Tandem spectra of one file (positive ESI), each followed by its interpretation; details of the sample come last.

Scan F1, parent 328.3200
Weak (below 10%):
118.123 [C6H16NO+]
Medium (10-50%):
255.232 [C16H31O2+] 100.112 [C6H14N+]
Strong (above 50% of base peak):
328.321 [precursor]
Which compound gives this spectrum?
Ion C20H42NO2+, likely [M+H]+ of C20H41NO2; structure open. Elutes at 11.0 min.
Possible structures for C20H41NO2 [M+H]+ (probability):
  2-(diethylamino)ethyl tetradecanoate, CCCCCCCCCCCCCC(=O)OCCN(CC)CC: 48%
  other: 52%

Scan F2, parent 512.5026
Weak (below 10%):
228.232 [C14H30NO+] 311.294 [C20H39O2+] 274.274 [C16H36NO2+]
Medium (10-50%):
256.264 [C16H34NO+] 283.263 [C18H35O2+]
Strong (above 50% of base peak):
512.504 [precursor]
Identity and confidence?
Composition C32H66NO3+; not identified further. Elutes at 22.2 min.

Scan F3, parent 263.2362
Weak (below 10%):
123.117 [C9H15+] 137.133 [C10H17+] 165.164 [C12H21+] 149.132 [C11H17+] 121.101 [C9H13+] 151.148 [C11H19+] 163.148 [C12H19+] 147.117 [C11H15+] 135.117 [C10H15+] 175.148 [C13H19+] 161.132 [C12H17+] 133.101 [C10H13+] 189.164 [C14H21+] 107.085 [C8H11+]
Medium (10-50%):
245.227 [C18H29+] 109.101 [C8H13+] 95.085 [C7H11+]
Strong (above 50% of base peak):
263.237 [precursor]
Identity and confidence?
Composition C18H31O+; not identified further. Class: Fatty Acyls. Elutes at 8.3 min.

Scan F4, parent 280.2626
Weak (below 10%):
165.164 [C12H21+] 128.107 [C7H14NO+] 163.148 [C12H19+] 161.133 135.117 [C10H15+] 114.091 [C6H12NO+] 179.180 [C13H23+] 151.148 [C11H19+] 137.133 [C10H17+] 147.117 [C11H15+] 142.123 [C8H16NO+]
Medium (10-50%):
95.085 [C7H11+] 109.101 [C8H13+] 123.117 [C9H15+] 149.133 [C11H17+]
Strong (above 50% of base peak):
280.264 [precursor] 263.237 [C18H31O+] 245.227 [C18H29+]
Which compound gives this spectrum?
Composition C18H34NO+; not identified further. Elutes at 8.3 min.

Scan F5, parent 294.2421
Weak (below 10%):
249.221 [C17H29O+] 133.101 [C10H13+] 259.206 [C18H27O+] 168.138 [C10H18NO+] 109.101 [C8H13+] 193.159 [C13H21O+]
Medium (10-50%):
294.242 [precursor] 127.112 [C8H15O+] 151.112 [C10H15O+]
Strong (above 50% of base peak):
277.216 [C18H29O2+] 179.143 [C12H19O+]
Annotation?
Composition C18H32NO2+; not identified further. Elutes at 7.5 min.

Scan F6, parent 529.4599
Weak (below 10%):
163.112 [C11H15O+]
Medium (10-50%):
529.461 [precursor] 233.190 [C16H25O+] 149.060 [C9H9O2+] 107.049 [C7H7O+]
Strong (above 50% of base peak):
235.169 [C15H23O2+] 219.174 [C15H23O+] 487.451 [C33H59O2+]
What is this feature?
Best ion formula, uncertain: C35H61O3+. Elutes at 22.4 min.
Possible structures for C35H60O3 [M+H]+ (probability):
  CCCCCCCCCCCCCCCCCCOC(=O)C=Cc1cc(C(C)(C)C)c(O)c(C(C)(C)C)c1: 12%
  other: 88%

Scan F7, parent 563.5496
Weak (below 10%):
149.133 [C11H17+] 95.085 [C7H11+] 111.117 [C8H15+] 114.091 [C6H12NO+] 128.107 [C7H14NO+] 109.101 [C8H13+] 121.101 [C9H13+] 163.148 [C12H19+] 142.122 [C8H16NO+] 100.076 [C5H10NO+] 177.164 [C13H21+] 125.096 [C8H13O+] 139.112 [C9H15O+]
Medium (10-50%):
247.242 [C18H31+] 265.253 [C18H33O+] 97.101 [C7H13+] 135.117 [C10H15+]
Strong (above 50% of base peak):
282.279 [C18H36NO+]
Which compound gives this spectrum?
Composition C36H71N2O2+; not identified further. Elutes at 9.5 min.

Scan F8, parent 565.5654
Weak (below 10%):
565.567 [precursor]
Medium (10-50%):
299.306 [C18H39N2O+] 327.337 [C20H43N2O+] 281.295 [C18H37N2+] 309.327 [C20H41N2+]
Strong (above 50% of base peak):
310.311 [C20H40NO+] 282.279 [C18H36NO+]
What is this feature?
Composition C36H73N2O2+; not identified further. Elutes at 22.8 min.

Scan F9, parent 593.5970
Medium (10-50%):
327.337 [C20H43N2O+] 309.327 [C20H41N2+]
Strong (above 50% of base peak):
310.310 [C20H40NO+]
Best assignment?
Composition C38H77N2O2+; not identified further. Elutes at 23.9 min.

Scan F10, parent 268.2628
Weak (below 10%):
97.101 [C7H13+] 114.091 [C6H12NO+] 135.117 [C10H15+] 149.132 128.107 [C7H14NO+] 163.148 111.117 [C8H15+] 156.138 [C9H18NO+] 177.164 121.101 [C9H13+] 142.122 [C8H16NO+] 95.085 [C7H11+] 170.154 [C10H20NO+] 109.101 [C8H13+] 184.169 [C11H22NO+]
Medium (10-50%):
251.237 [C17H31O+] 233.226 [C17H29+]
Strong (above 50% of base peak):
268.263 [precursor]
Best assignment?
Composition C17H34NO+; not identified further. Elutes at 13.9 min.

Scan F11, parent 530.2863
Weak (below 10%):
95.085 [C7H11+] 131.085 [C10H11+] 247.206 [C17H27O+] 157.101 [C12H13+]
Medium (10-50%):
117.054 [C5H9O3+] 157.050 [C7H9O4+] 203.179 [C15H23+] 119.085 [C9H11+] 291.232 [C19H31O2+] 330.279 [C22H36NO+] 269.226 [C20H29+] 133.101 [C10H13+] 165.091 [C10H13O2+] 133.086 [C6H13O3+] 105.070 [C8H9+] 91.054 [C7H7+]
Strong (above 50% of base peak):
103.039 [C4H7O3+] 389.268 [C24H37O4+]
Which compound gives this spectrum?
Ion C26H45NO8P+, likely [M+H]+ of C26H44NO8P; structure open. Elutes at 6.9 min.
Possible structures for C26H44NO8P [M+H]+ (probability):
  CCCCCC=CCC=CCC=CCC=CCCCC(=O)OCC(COP(=O)(O)OCCN)OC=O (in silico): 7%
  CCCCCC=CCC=CCC=CCC=CCCCC(=O)OC(COC=O)COP(=O)(O)OCCN (in silico): 6%
  other: 87%

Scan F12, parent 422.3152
Weak (below 10%):
329.259 [C21H33N2O+] 228.232 [C14H30NO+] 119.060 [C7H7N2+]
Medium (10-50%):
195.092 [C13H11N2+]
Strong (above 50% of base peak):
212.118 [C13H14N3+] 422.316 [precursor]
Which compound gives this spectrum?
Ion C27H40N3O+, likely [M+H]+ of C27H39N3O; structure open. Elutes at 14.0 min.
Possible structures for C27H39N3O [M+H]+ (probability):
  CCCCCCCCCCCCCC(=O)NC(=Nc1ccccc1)Nc1ccccc1 (in silico): 19%
  other: 81%

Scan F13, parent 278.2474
Weak (below 10%):
123.117 [C9H15+] 109.101 [C8H13+] 163.148 [C12H19+] 95.085 [C7H11+] 149.132 [C11H17+] 135.117 [C10H15+] 137.133 [C10H17+] 177.164 [C13H21+] 173.133 121.101 [C9H13+] 151.148 [C11H19+] 159.117 128.107 170.154 187.148
Medium (10-50%):
243.211 [C18H27+]
Strong (above 50% of base peak):
278.248 [precursor] 261.221 [C18H29O+]
Best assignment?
Composition C18H32NO+; not identified further. Elutes at 7.3 min.

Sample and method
MS platform: LTQ Velos ETD
Sample: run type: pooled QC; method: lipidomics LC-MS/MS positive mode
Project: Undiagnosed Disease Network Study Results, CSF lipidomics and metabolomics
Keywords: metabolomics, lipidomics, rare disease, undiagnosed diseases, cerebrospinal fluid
